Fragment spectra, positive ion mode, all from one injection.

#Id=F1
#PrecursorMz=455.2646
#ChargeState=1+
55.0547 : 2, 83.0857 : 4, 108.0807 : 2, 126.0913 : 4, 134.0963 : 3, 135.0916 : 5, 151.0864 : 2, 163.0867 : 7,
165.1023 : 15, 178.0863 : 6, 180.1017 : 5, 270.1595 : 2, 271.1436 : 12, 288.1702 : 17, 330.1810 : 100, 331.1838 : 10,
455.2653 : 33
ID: Composition C25H35N4O4+; not identified further. Estimated probability 0.91. RT = 3.7 min.
Fragment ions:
  126.0913 = C7H12NO+
  135.0916 = C8H11N2+
  163.0867 = C9H11N2O+
  165.1023 = C9H13N2O+
  178.0863 = C10H12NO2+
  180.1017 = C10H14NO2+
  271.1436 = C16H19N2O2+
  288.1702 = C16H22N3O2+
  330.1810 = C18H24N3O3+
  455.2653 = C25H35N4O4+ precursor

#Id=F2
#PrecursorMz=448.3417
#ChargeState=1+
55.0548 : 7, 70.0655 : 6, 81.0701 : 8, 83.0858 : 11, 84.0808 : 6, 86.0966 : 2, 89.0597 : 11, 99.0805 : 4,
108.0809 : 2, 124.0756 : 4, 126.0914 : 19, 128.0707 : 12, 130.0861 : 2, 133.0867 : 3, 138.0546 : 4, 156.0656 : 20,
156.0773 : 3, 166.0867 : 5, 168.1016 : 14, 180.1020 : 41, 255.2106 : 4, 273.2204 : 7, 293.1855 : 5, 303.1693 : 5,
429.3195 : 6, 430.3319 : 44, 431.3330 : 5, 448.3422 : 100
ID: Ion formula probably C27H46NO4+. Estimated probability 0.75. RT = 3.7 min.
Fragment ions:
  55.0548 = C4H7+
  70.0655 = C4H8N+
  81.0701 = C6H9+
  83.0858 = C6H11+
  84.0808 = C5H10N+
  86.0966 = C5H12N+
  99.0805 = C6H11O+
  108.0809 = C7H10N+
  124.0756 = C7H10NO+
  126.0914 = C7H12NO+
  128.0707 = C6H10NO2+
  130.0861 = C6H12NO2+
  138.0546 = C7H8NO2+
  156.0656 = C7H10NO3+
  166.0867 = C9H12NO2+
  168.1016 = C9H14NO2+
  180.1020 = C10H14NO2+
  255.2106 = C19H27+
  273.2204 = C19H29O+
  430.3319 = C27H44NO3+ loss of H2O
  448.3422 = C27H46NO4+ precursor

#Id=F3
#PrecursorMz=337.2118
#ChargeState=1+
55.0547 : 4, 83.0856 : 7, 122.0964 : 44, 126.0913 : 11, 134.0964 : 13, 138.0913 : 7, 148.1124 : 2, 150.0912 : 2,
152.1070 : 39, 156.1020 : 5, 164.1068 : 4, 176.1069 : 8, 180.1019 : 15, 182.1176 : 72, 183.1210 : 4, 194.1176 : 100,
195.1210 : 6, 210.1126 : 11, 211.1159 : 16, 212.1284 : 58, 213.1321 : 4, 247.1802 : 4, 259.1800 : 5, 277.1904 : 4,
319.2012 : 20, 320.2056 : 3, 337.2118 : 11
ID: Ion C18H29N2O4+; neutral C18H28N2O4, RDBE 6; structure open. RT = 3.8 min.
Fragment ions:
  83.0856 = C6H11+
  122.0964 = C8H12N+
  126.0913 = C7H12NO+
  134.0964 = C9H12N+
  138.0913 = C8H12NO+
  152.1070 = C9H14NO+
  156.1020 = C8H14NO2+
  164.1068 = C10H14NO+
  176.1069 = C11H14NO+
  180.1019 = C10H14NO2+
  182.1176 = C10H16NO2+
  194.1176 = C11H16NO2+
  210.1126 = C11H16NO3+
  212.1284 = C11H18NO3+
  259.1800 = C16H23N2O+ loss of C2H6O3
  319.2012 = C18H27N2O3+ loss of H2O
  337.2118 = C18H29N2O4+ precursor

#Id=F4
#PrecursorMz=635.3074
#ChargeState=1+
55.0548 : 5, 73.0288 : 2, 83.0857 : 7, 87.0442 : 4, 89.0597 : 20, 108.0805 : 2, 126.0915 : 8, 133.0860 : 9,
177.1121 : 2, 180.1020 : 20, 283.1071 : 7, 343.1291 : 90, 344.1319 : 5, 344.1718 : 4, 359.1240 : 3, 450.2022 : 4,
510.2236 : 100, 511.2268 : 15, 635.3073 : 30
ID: Ion C34H43N4O8+, likely [M+H]+ of C34H42N4O8; structure open. Class: Tetrapyrroles and derivatives. Estimated probability 0.97. RT = 3.8 min.
Fragment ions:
  55.0548 = C4H7+
  83.0857 = C6H11+
  87.0442 = C4H7O2+
  126.0915 = C7H12NO+
  180.1020 = C10H14NO2+
  283.1071 = C16H15N2O3+
  343.1291 = C18H19N2O5+
  510.2236 = C27H32N3O7+
  635.3073 = C34H43N4O8+ precursor

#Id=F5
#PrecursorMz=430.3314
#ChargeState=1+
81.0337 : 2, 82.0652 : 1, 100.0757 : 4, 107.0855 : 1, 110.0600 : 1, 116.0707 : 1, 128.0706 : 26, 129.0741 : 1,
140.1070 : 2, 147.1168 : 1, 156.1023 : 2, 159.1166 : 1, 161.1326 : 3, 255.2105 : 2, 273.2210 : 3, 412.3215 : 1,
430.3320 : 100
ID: Composition C27H44NO3+; not identified further. Estimated probability 1.00. RT = 4.0 min.
Fragment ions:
  81.0337 = C5H5O+
  100.0757 = C5H10NO+
  128.0706 = C6H10NO2+
  140.1070 = C8H14NO+
  156.1023 = C8H14NO2+
  161.1326 = C12H17+
  255.2105 = C19H27+
  273.2210 = C19H29O+
  430.3320 = C27H44NO3+ precursor

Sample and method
Organism: Homo sapiens
Instrument: Q Exactive
Treatment: stored dry (no buffer)
Method: C18 RP UHPLC positive, Q Exactive
Material: stool
Study: Neurogerm Core buffer-stored samples.
